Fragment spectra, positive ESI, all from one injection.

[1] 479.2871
86.0964, 100 [C5H12N+]; 72.0808, 80 [C4H10N+]; 120.0807, 72 [C8H10N+]; 267.1337, 69 [C13H19N2O4+];
74.0600, 56 [C3H8NO+]; 166.0861, 26 [C9H12NO2+]; 213.1596, 26 [C11H21N2O2+]; 185.1650, 24 [C10H21N2O+];
461.2756, 23 [C24H37N4O5+ (loss of H2O)]; 314.2070, 16 [C15H28N3O4+]
Result: Ion C24H39N4O6+, likely [M+H]+ of C24H38N4O6; structure open. Class: Polypeptides. Estimated probability 0.98. tR 261 s.

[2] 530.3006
70.0652, 100 [C4H8N+]; 530.2999, 27 [C24H44N5O6S+ precursor]; 86.0964, 25 [C5H12N+]; 153.1022, 17 [C8H13N2O+];
183.1492, 16 [C10H19N2O+]; 417.2157, 14 [C18H33N4O5S+]; 201.1056, 10 [C9H17N2OS+]; 104.0529, 10 [C4H10NS+];
211.1439, 10 [C11H19N2O2+]; 360.1942, 9 [C16H30N3O4S+]
Result: Ion C24H44N5O6S+, likely [M+H]+ of C24H43N5O6S; structure open. Class: Polypeptides. Estimated probability 0.98. tR 262 s.

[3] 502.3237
86.0964, 100 [C5H12N+]; 72.0808, 55 [C4H10N+]; 143.1179, 37 [C7H15N2O+]; 171.1127, 29 [C8H15N2O2+];
201.1233, 19 [C9H17N2O3+]; 219.1336, 16 [C9H19N2O4+]; 284.1965, 15 [C14H26N3O3+]; 173.1284, 14 [C8H17N2O2+];
332.2168, 13; 132.1023, 11 [C6H14NO2+]
Result: Ion C23H44N5O7+, likely [M+H]+ of C23H43N5O7; structure open. Class: Carboxylic acids and derivatives. Estimated probability 0.98. tR 264 s.

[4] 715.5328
86.0964, 100 [C5H12N+]; 227.1752, 40 [C12H23N2O2+]; 199.1804, 27 [C11H23N2O+]; 358.2695, 15 [C18H36N3O4+];
245.1859, 3; 69.0699, 2
Result: Ion formula C36H71N6O8+; adduct and structure open. Estimated probability 0.97. tR 265 s.

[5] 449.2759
86.0964, 100 [C5H12N+]; 72.0808, 30 [C4H10N+]; 279.1703, 16 [C15H23N2O3+]; 120.0808, 16 [C8H10N+];
171.1127, 13 [C8H15N2O2+]; 143.1180, 9 [C7H15N2O+]; 70.0652, 7 [C4H8N+]; 284.1966, 7 [C14H26N3O3+];
157.1338, 6 [C8H17N2O+]; 69.0700, 6 [C5H9+]
Result: Ion C23H37N4O5+, likely [M+H]+ of C23H36N4O5; structure open. Estimated probability 0.98. tR 265 s.

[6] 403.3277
86.0964, 100 [C5H12N+]; 227.1752, 31 [C12H23N2O2+]; 199.1805, 28 [C11H23N2O+]; 358.2697, 5 [C18H36N3O4+ (loss of C2H7N)];
245.1850, 3
Result: Ion C20H43N4O4+, likely [M+NH4]+ of C20H39N3O4; structure open. Class: Polypeptides. Estimated probability 0.96. tR 265 s.

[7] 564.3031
86.0964, 100 [C5H12N+]; 72.0808, 74 [C4H10N+]; 171.1128, 30 [C8H15N2O2+]; 120.0808, 23 [C8H10N+];
143.1179, 22 [C7H15N2O+]; 166.0863, 15 [C9H12NO2+]; 229.1179, 14 [C10H17N2O4+]; 399.2227, 13 [C18H31N4O6+];
284.1967, 11 [C14H26N3O3+]; 281.1129, 9 [C13H17N2O5+]
Result: Ion C27H42N5O8+, likely [M+H]+ of C27H41N5O8; structure open. Estimated probability 0.92. tR 265 s.

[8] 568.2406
267.1338, 100 [C13H19N2O4+]; 130.0652, 90 [C9H8N+]; 74.0600, 72 [C3H8NO+]; 302.1131, 69 [C15H16N3O4+];
159.0917, 57 [C10H11N2+]; 274.1196, 55; 120.0809, 44 [C8H10N+]; 132.0807, 42 [C9H10N+];
143.0452, 42 [C5H7N2O3+]; 249.1231, 42 [C13H17N2O3+]
Result: Ion C28H34N5O8+, likely [M+H]+ of C28H33N5O8; structure open. Estimated probability 1.00. tR 269 s.
Ranked candidates for C28H33N5O8 [M+H]+: CC(O)C(NC(=O)C(Cc1c[nH]c2ccccc12)NC(=O)C(N)CC(=O)O)C(=O)NC(Cc1ccccc1)C(=O)O (in silico): 21%; other: 79%

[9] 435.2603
86.0964, 100 [C5H12N+]; 72.0808, 33 [C4H10N+]; 270.1809, 14 [C13H24N3O3+]; 143.1180, 12 [C7H15N2O+];
120.0808, 12 [C8H10N+]; 279.1703, 11 [C15H23N2O3+]; 166.0861, 7 [C9H12NO2+]; 157.0970, 6 [C7H13N2O2+];
171.1125, 5 [C8H15N2O2+]; 225.1590, 4 [C12H21N2O2+]
Result: Ion C22H35N4O5+, likely [M+H]+ of C22H34N4O5; structure open. Class: Polypeptides. Estimated probability 1.00. tR 269 s.
Ranked candidates for C22H34N4O5 [M+H]+: CC(C)CC(NC(=O)CNC(=O)C(N)C(C)C)C(=O)NC(Cc1ccccc1)C(=O)O (in silico): 14%; other: 86%

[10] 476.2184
120.0808, 100 [C8H10N+]; 136.0757, 97 [C8H10NO+]; 283.1438, 53 [C17H19N2O2+]; 311.1388, 16 [C18H19N2O3+];
91.0543, 11 [C7H7+]; 119.0493, 9 [C8H7O+]; 313.1542, 4; 103.0542, 3;
166.0866, 3; 329.1495, 3
Result: Ion C27H30N3O5+, likely [M+H]+ of C27H29N3O5; structure open. Class: Polypeptides. Estimated probability 0.99. tR 270 s.
Ranked candidates for C27H29N3O5 [M+H]+: Phe-Tyr-Phe, NC(Cc1ccccc1)C(=O)NC(Cc1ccc(O)cc1)C(=O)NC(Cc1ccccc1)C(=O)O: 49%; Tyr-Phe-Phe, NC(Cc1ccc(O)cc1)C(=O)NC(Cc1ccccc1)C(=O)NC(Cc1ccccc1)C(=O)O: 13%; Phe-Phe-Tyr, NC(Cc1ccccc1)C(=O)NC(Cc1ccccc1)C(=O)NC(Cc1ccc(O)cc1)C(=O)O: 11%; other: 27%

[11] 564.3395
136.0757, 100 [C8H10NO+]; 72.0808, 50 [C4H10N+]; 86.0964, 49 [C5H12N+]; 277.1545, 34 [C15H21N2O3+];
249.1595, 28 [C14H21N2O2+]; 288.1915, 21 [C13H26N3O4+]; 376.2223, 11 [C20H30N3O4+]; 132.1019, 9 [C6H14NO2+];
189.1233, 9 [C8H17N2O3+]; 157.0972, 7 [C7H13N2O2+]
Result: Ion C28H46N5O7+, likely [M+H]+ of C28H45N5O7; structure open. Estimated probability 0.96. tR 270 s.

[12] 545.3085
86.0964, 100 [C5H12N+]; 141.1023, 88 [C7H13N2O+]; 159.0917, 66 [C10H11N2+]; 300.1707, 50 [C17H22N3O2+];
246.1446, 34 [C10H20N3O4+]; 113.1074, 34 [C6H13N2+]; 272.1754, 27 [C16H22N3O+]; 132.0808, 24 [C9H10N+];
170.0599, 23 [C11H8NO+]; 130.0652, 22 [C9H8N+]
Result: Ion C27H41N6O6+, likely [M+H]+ of C27H40N6O6; structure open. Class: Polypeptides. Estimated probability 1.00. tR 270 s.
Ranked candidates for C27H40N6O6 [M+H]+: CCC(C)C(N)C(=O)NC(Cc1c[nH]c2ccccc12)C(=O)NC(CC(N)=O)C(=O)NC(CC(C)C)C(=O)O (in silico): 5%; CCC(C)C(N)C(=O)NC(Cc1c[nH]c2ccccc12)C(=O)NC(CC(N)=O)C(=O)NC(C(=O)O)C(C)CC (in silico): 5%; other: 90%

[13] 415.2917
86.0964, 100 [C5H12N+]; 284.1966, 11 [C14H26N3O3+]; 245.1858, 11 [C12H25N2O3+]; 171.1128, 10 [C8H15N2O2+];
143.1178, 10 [C7H15N2O+]; 415.2907, 4 [C20H39N4O5+ precursor]; 302.2071, 4; 69.0700, 3;
239.1754, 3; 132.1020, 3
Result: Ion C20H39N4O5+, likely [M+H]+ of C20H38N4O5; structure open. Class: Polypeptides. Estimated probability 0.99. tR 271 s.

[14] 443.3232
72.0808, 100 [C4H10N+]; 86.0964, 71 [C5H12N+]; 245.1857, 39 [C12H25N2O3+]; 199.1440, 35 [C10H19N2O2+];
171.1492, 31 [C9H19N2O+]; 312.2279, 9 [C16H30N3O3+]; 55.0545, 5 [C4H7+]; 185.1649, 4;
213.1591, 3; 267.2071, 2
Result: Ion C22H43N4O5+, likely [M+H]+ of C22H42N4O5; structure open. Estimated probability 1.00. tR 271 s.

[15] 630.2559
136.0757, 100 [C8H10NO+]; 191.0814, 65 [C10H11N2O2+]; 159.0917, 63 [C10H11N2+]; 350.1496, 45 [C20H20N3O3+];
85.0396, 42 [C3H5N2O+]; 322.1546, 41 [C19H20N3O2+]; 130.0651, 32 [C9H8N+]; 70.0652, 31 [C4H8N+];
132.0808, 31 [C9H10N+]; 465.1764, 16 [C24H25N4O6+]
Result: Ion C33H36N5O8+, likely [M+H]+ of C33H35N5O8; structure open. Class: Polypeptides. Estimated probability 0.99. tR 271 s.
Ranked candidates for C33H35N5O8 [M+H]+: NC(Cc1ccc(O)cc1)C(=O)NC(Cc1c[nH]c2ccccc12)C(=O)NC(CC(=O)O)C(=O)NC(Cc1ccccc1)C(=O)O (in silico): 23%; other: 77%

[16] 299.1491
69.0336, 100 [C4H5O+]; 107.0856, 94 [C8H11+]; 135.0803, 81 [C9H11O+]; 129.0549, 45 [C6H9O3+];
83.0491, 39 [C5H7O+]; 85.0284, 36 [C4H5O2+]; 111.0441, 24 [C6H7O2+]; 147.0649, 16 [C6H11O4+];
57.0337, 12 [C3H5O+]; 165.0755, 12 [C6H13O5+]
Result: Ion C15H23O6+, likely [M+H]+ of C15H22O6; structure open. Estimated probability 0.98. tR 272 s.
Ranked candidates for C15H22O6 [M+H]+: Cc1ccc(C2OCC(O)C(C(O)C(O)CO)O2)cc1C: 14%; Cc1ccc(C2OC(CO)C(O)C(C(O)CO)O2)cc1C: 11%; Cc1ccc(C2OCC(O)C(C(O)C(O)CO)O2)c(C)c1: 5%; other: 70%

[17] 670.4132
70.0652, 100 [C4H8N+]; 456.2812, 47 [C21H38N5O6+]; 86.0964, 28 [C5H12N+]; 183.1492, 28 [C10H19N2O+];
211.1436, 12 [C11H19N2O2+]; 246.1452, 6 [C10H20N3O4+]; 325.1865, 6; 326.1700, 5;
166.0862, 4 [C9H12NO2+]; 200.1396, 4
Result: Ion C31H56N7O9+, likely [M+H]+ of C31H55N7O9; structure open. Estimated probability 0.95. tR 272 s.

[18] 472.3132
86.0964, 100 [C5H12N+]; 200.1394, 38 [C9H18N3O2+]; 228.1341, 21 [C10H18N3O3+]; 341.2180, 19 [C16H29N4O4+];
155.1178, 13 [C8H15N2O+]; 245.1854, 11 [C12H25N2O3+]; 183.1128, 11 [C9H15N2O2+]; 141.1023, 10 [C7H13N2O+];
138.0909, 5 [C8H12NO+]; 87.0552, 5 [C3H7N2O+]
Result: Ion C22H42N5O6+, likely [M+H]+ of C22H41N5O6; structure open. Estimated probability 0.98. tR 273 s.

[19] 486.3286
86.0964, 100 [C5H12N+]; 157.1336, 30 [C8H17N2O+]; 143.1180, 22 [C7H15N2O+]; 242.1496, 22 [C11H20N3O3+];
185.1283, 18 [C9H17N2O2+]; 327.2384, 14 [C16H31N4O3+]; 171.1129, 11 [C8H15N2O2+]; 355.2343, 11 [C17H31N4O4+];
242.1132, 5 [C10H16N3O4+]; 302.2062, 5
Result: Ion C23H44N5O6+, likely [M+H]+ of C23H43N5O6; structure open. Estimated probability 0.98. tR 273 s.

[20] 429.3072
86.0964, 100 [C5H12N+]; 185.1284, 18 [C9H17N2O2+]; 245.1860, 18 [C12H25N2O3+]; 157.1337, 14 [C8H17N2O+];
298.2125, 7 [C15H28N3O3+]; 69.0698, 2
Result: Ion C21H41N4O5+, likely [M+H]+ of C21H40N4O5; structure open. Class: Polypeptides. Estimated probability 0.98. tR 274 s.
Ranked candidates for C21H40N4O5 [M+H]+: CC(C)CC(NC(=O)C(CC(C)C)NC(=O)C(CC(C)C)NC(=O)C(C)N)C(=O)O (in silico): 9%; CCC(C)C(NC(=O)C(CC(C)C)NC(=O)C(CC(C)C)NC(=O)C(C)N)C(=O)O (in silico): 3%; other: 88%

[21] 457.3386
86.0964, 100 [C5H12N+]; 245.1857, 22 [C12H25N2O3+]; 213.1597, 21 [C11H21N2O2+]; 72.0808, 19 [C4H10N+];
185.1648, 17 [C10H21N2O+]; 227.1752, 6 [C12H23N2O2+]; 326.2436, 6 [C17H32N3O3+]; 231.1703, 6 [C11H23N2O3+];
69.0699, 5 [C5H9+]; 199.1806, 5 [C11H23N2O+]
Result: Ion C23H45N4O5+, likely [M+H]+ of C23H44N4O5; structure open. Estimated probability 0.99. tR 275 s.

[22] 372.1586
372.1581, 100 [C19H23ClN5O+ precursor]; 176.0819, 94 [C9H10N3O+ from *CCCn1nc2ccccn2c1=O]; 148.0506, 69 [C7H6N3O+ from *Cn1nc2ccccn2c1=O]; 148.0868, 17 [C8H10N3+];
96.0445, 8 [C5H6NO+]; 133.0759, 5 [C8H9N2+]; 78.0335, 3 [C5H4N+]
Result: Level 2: Trazodone | C19H22ClN5O | [M+H]+ | O=c1n(CCCN2CCN(c3cccc(Cl)c3)CC2)nc2ccccn12. Class: Organoheterocyclic compounds / Diazinanes. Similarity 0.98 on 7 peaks. tR 275 s.

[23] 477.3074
72.0808, 100 [C4H10N+]; 120.0809, 68 [C8H10N+]; 247.1441, 26 [C14H19N2O2+]; 219.1492, 24 [C13H19N2O+];
231.1703, 24 [C11H23N2O3+]; 86.0964, 21 [C5H12N+]; 213.1597, 15 [C11H21N2O2+]; 185.1649, 11 [C10H21N2O+];
265.1547, 10 [C14H21N2O3+]; 55.0546, 7 [C4H7+]
Result: Ion C25H41N4O5+, likely [M+H]+ of C25H40N4O5; structure open. Estimated probability 0.99. tR 276 s.
Ranked candidates for C25H40N4O5 [M+H]+: CC(C)CC(NC(=O)C(NC(=O)C(NC(=O)C(N)Cc1ccccc1)C(C)C)C(C)C)C(=O)O (in silico): 11%; CCC(C)C(NC(=O)C(NC(=O)C(NC(=O)C(N)Cc1ccccc1)C(C)C)C(C)C)C(=O)O (in silico): 3%; other: 86%

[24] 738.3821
120.0809, 100 [C8H10N+]; 463.2545, 58 [C23H35N4O6+]; 70.0652, 53 [C4H8N+]; 276.1343, 12 [C14H18N3O3+];
157.0971, 12 [C7H13N2O2+]; 207.1128, 11 [C11H15N2O2+]; 167.0812, 11 [C8H11N2O2+]; 165.1025, 10 [C9H13N2O+];
185.0929, 8 [C8H13N2O3+]; 279.1709, 6 [C15H23N2O3+]
Result: Ion C37H52N7O9+, likely [M+H]+ of C37H51N7O9; structure open. Estimated probability 0.94. tR 277 s.

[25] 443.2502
86.0964, 100 [C5H12N+]; 60.0446, 57 [C2H6NO+]; 219.1341, 55 [C9H19N2O4+]; 132.1019, 35 [C6H14NO2+];
84.0445, 24 [C4H6NO+]; 197.1282, 16 [C10H17N2O2+]; 173.1286, 15 [C8H17N2O2+]; 312.1555, 14 [C14H22N3O5+];
379.2336, 9 [C19H31N4O4+ (loss of CH2O2 + H2O)]; 425.2403, 9 [C20H33N4O6+ (loss of H2O)]
Result: Ion C20H35N4O7+, likely [M+H]+ of C20H34N4O7; structure open. Class: Polypeptides. Estimated probability 0.98. tR 277 s.

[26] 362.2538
76.0393, 100 [C2H6NO2+]; 326.2324, 72 [C18H32NO4+ (loss of 2 H2O)]; 95.0855, 64 [C7H11+]; 81.0699, 61 [C6H9+];
67.0543, 55 [C5H7+]; 251.1999, 51 [C16H27O2+]; 109.1013, 41 [C8H13+]; 308.2213, 31 [C18H30NO3+ (loss of 3 H2O)];
93.0700, 27 [C7H9+]; 233.1898, 24 [C16H25O+]
Result: Ion C18H36NO6+, likely [M+H]+ of C18H35NO6; structure open. Estimated probability 0.98. tR 278 s.
Ranked candidates for C18H35NO6 [M+H]+: O=C(O)CNC(=O)CCCCCCCC(O)C(O)CCCCCCO (in silico): 16%; other: 84%

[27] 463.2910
86.0964, 100 [C5H12N+]; 120.0809, 38 [C8H10N+]; 279.1703, 20 [C15H23N2O3+]; 185.1287, 16 [C9H17N2O2+];
157.1338, 14 [C8H17N2O+]; 219.1131, 6 [C12H15N2O2+]; 298.2131, 5 [C15H28N3O3+]; 69.0699, 5 [C5H9+];
245.1862, 4; 332.1962, 3
Result: Ion C24H39N4O5+, likely [M+H]+ of C24H38N4O5; structure open. Class: Polypeptides. Estimated probability 0.99. tR 279 s.

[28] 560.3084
159.0917, 100 [C10H11N2+]; 86.0964, 77 [C5H12N+]; 318.1817, 37 [C17H24N3O3+]; 301.1545, 26 [C17H21N2O3+];
132.0809, 24 [C9H10N+]; 72.0808, 20 [C4H10N+]; 130.0652, 20 [C9H8N+]; 144.0807, 18 [C10H10N+];
132.1020, 9 [C6H14NO2+]; 243.1336, 9 [C11H19N2O4+]
Result: Ion C28H42N5O7+, likely [M+H]+ of C28H41N5O7; structure open. Class: Polypeptides. Estimated probability 0.98. tR 280 s.

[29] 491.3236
86.0964, 100 [C5H12N+]; 72.0808, 36 [C4H10N+]; 120.0808, 34 [C8H10N+]; 213.1596, 19 [C11H21N2O2+];
279.1705, 18 [C15H23N2O3+]; 185.1651, 14 [C10H21N2O+]; 245.1858, 6 [C12H25N2O3+]; 247.1455, 5;
261.1595, 5 [C15H21N2O2+]; 231.1699, 5 [C11H23N2O3+]
Result: Ion C26H43N4O5+, likely [M+H]+ of C26H42N4O5; structure open. Class: Polypeptides. Estimated probability 0.98. tR 286 s.

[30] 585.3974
86.0964, 100 [C5H12N+]; 199.1806, 18 [C11H23N2O+]; 227.1753, 13 [C12H23N2O2+]; 359.2282, 9 [C16H31N4O5+];
228.1338, 9 [C10H18N3O3+]; 246.1441, 8 [C10H20N3O4+]; 342.2026, 5 [C16H28N3O5+]; 455.2864, 4 [C22H39N4O6+];
120.0809, 4 [C8H10N+]; 229.1193, 4
Result: Ion C28H53N6O7+, likely [M+H]+ of C28H52N6O7; structure open. Estimated probability 0.93. tR 286 s.

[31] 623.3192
159.0917, 100 [C10H11N2+]; 120.0811, 31 [C8H10N+]; 130.0650, 24 [C9H8N+]; 132.0808, 17 [C9H10N+];
391.1767, 12 [C22H23N4O3+]; 492.2233, 10 [C26H30N5O5+]; 74.0601, 8 [C3H8NO+]; 605.3092, 7 [C32H41N6O6+ (loss of H2O)];
233.1495, 6 [C10H21N2O4+]; 474.2131, 6 [C26H28N5O4+]
Result: Ion C32H43N6O7+, likely [M+H]+ of C32H42N6O7; structure open. Class: Polypeptides. Estimated probability 0.99. tR 288 s.
Ranked candidates for C32H42N6O7 [M+H]+: CCC(C)C(NC(=O)C(NC(=O)C(Cc1c[nH]c2ccccc12)NC(=O)CNC(=O)C(N)Cc1ccccc1)C(C)O)C(=O)O (in silico): 5%; CC(C)CC(NC(=O)C(NC(=O)C(Cc1ccccc1)NC(=O)CNC(=O)C(N)Cc1c[nH]c2ccccc12)C(C)O)C(=O)O (in silico): 3%; CC(C)CC(NC(=O)C(NC(=O)CNC(=O)C(Cc1ccccc1)NC(=O)C(N)Cc1c[nH]c2ccccc12)C(C)O)C(=O)O (in silico): 3%; CC(C)CC(NC(=O)C(NC(=O)C(Cc1c[nH]c2ccccc12)NC(=O)CNC(=O)C(N)Cc1ccccc1)C(C)O)C(=O)O (in silico): 3%; other: 86%

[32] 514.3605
86.0964, 100 [C5H12N+]; 270.1809, 23 [C13H24N3O3+]; 72.0808, 13 [C4H10N+]; 245.1858, 13 [C12H25N2O3+];
383.2650, 11 [C19H35N4O4+]; 355.2699, 9 [C18H35N4O3+]; 157.0973, 5 [C7H13N2O2+]; 514.3608, 5 [C25H48N5O6+ precursor];
284.1965, 3; 227.1759, 3
Result: Ion C25H48N5O6+, likely [M+H]+ of C25H47N5O6; structure open. Estimated probability 1.00. tR 288 s.

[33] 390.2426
86.0964, 100 [C5H12N+]; 217.1365, 57 [C10H21N2OS+]; 169.1335, 56 [C9H17N2O+]; 245.1320, 35 [C11H21N2O2S+];
104.0528, 31 [C4H10NS+]; 146.1174, 28 [C7H16NO2+]; 277.1573, 21 [C12H25N2O3S+]; 56.0497, 19 [C3H6N+];
124.1124, 17 [C8H14N+]; 61.0109, 12 [C2H5S+]
Result: Ion C18H36N3O4S+, likely [M+H]+ of C18H35N3O4S; structure open. Estimated probability 0.96. tR 290 s.

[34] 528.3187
70.0652, 100 [C4H8N+]; 284.1392, 68 [C16H18N3O2+]; 86.0964, 49 [C5H12N+]; 125.0711, 46 [C6H9N2O+];
159.0916, 40 [C10H11N2+]; 256.1442, 30 [C15H18N3O+]; 397.2234, 19 [C22H29N4O3+]; 528.3167, 16 [C28H42N5O5+ precursor];
97.0760, 11 [C5H9N2+]; 302.2066, 7 [C14H28N3O4+]
Result: Ion C28H42N5O5+, likely [M+H]+ of C28H41N5O5; structure open. Class: Polypeptides. Estimated probability 0.99. tR 291 s.

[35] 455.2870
72.0809, 100 [C4H10N+]; 86.0965, 42 [C5H12N+]; 231.1709, 12 [C11H23N2O3+]; 84.0444, 11 [C4H6NO+];
324.1906, 7; 132.1023, 5 [C6H14NO2+]; 55.0545, 4; 369.2912, 4;
245.1829, 4; 197.1280, 3
Result: Ion formula C22H39N4O6+; adduct and structure open. Estimated probability 0.99. tR 292 s.

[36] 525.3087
120.0808, 100 [C8H10N+]; 72.0808, 33 [C4H10N+]; 86.0964, 27 [C5H12N+]; 261.1597, 14 [C15H21N2O2+];
233.1646, 12 [C14H21N2O+]; 279.1686, 8; 265.1551, 7 [C14H21N2O3+]; 219.1498, 6 [C13H19N2O+];
360.2260, 5; 166.0859, 4 [C9H12NO2+]
Result: Ion C29H41N4O5+, likely [M+H]+ of C29H40N4O5; structure open. Estimated probability 0.98. tR 295 s.

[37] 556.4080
86.0964, 100 [C5H12N+]; 72.0808, 90 [C4H10N+]; 185.1651, 58 [C10H21N2O+]; 213.1596, 58 [C11H21N2O2+];
312.2265, 43; 245.1857, 13 [C12H25N2O3+]; 425.3144, 12; 344.2547, 11 [C17H34N3O4+];
302.2100, 8; 499.4332, 8
Result: Ion C28H54N5O6+, likely [M+H]+ of C28H53N5O6; structure open. Estimated probability 0.95. tR 295 s.

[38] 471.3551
86.0965, 100 [C5H12N+]; 227.1754, 23 [C12H23N2O2+]; 199.1807, 19 [C11H23N2O+]; 245.1853, 18 [C12H25N2O3+];
340.2620, 6; 191.0986, 3; 438.1427, 3; 382.8442, 3;
380.2851, 3; 97.8640, 3
Result: Ion C24H47N4O5+, likely [M+H]+ of C24H46N4O5; structure open. Estimated probability 0.99. tR 296 s.

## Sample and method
Organism: Homo sapiens
Acquired on: Q Exactive
Treatment: after Trikafta
Clinical group: cystic fibrosis
Title: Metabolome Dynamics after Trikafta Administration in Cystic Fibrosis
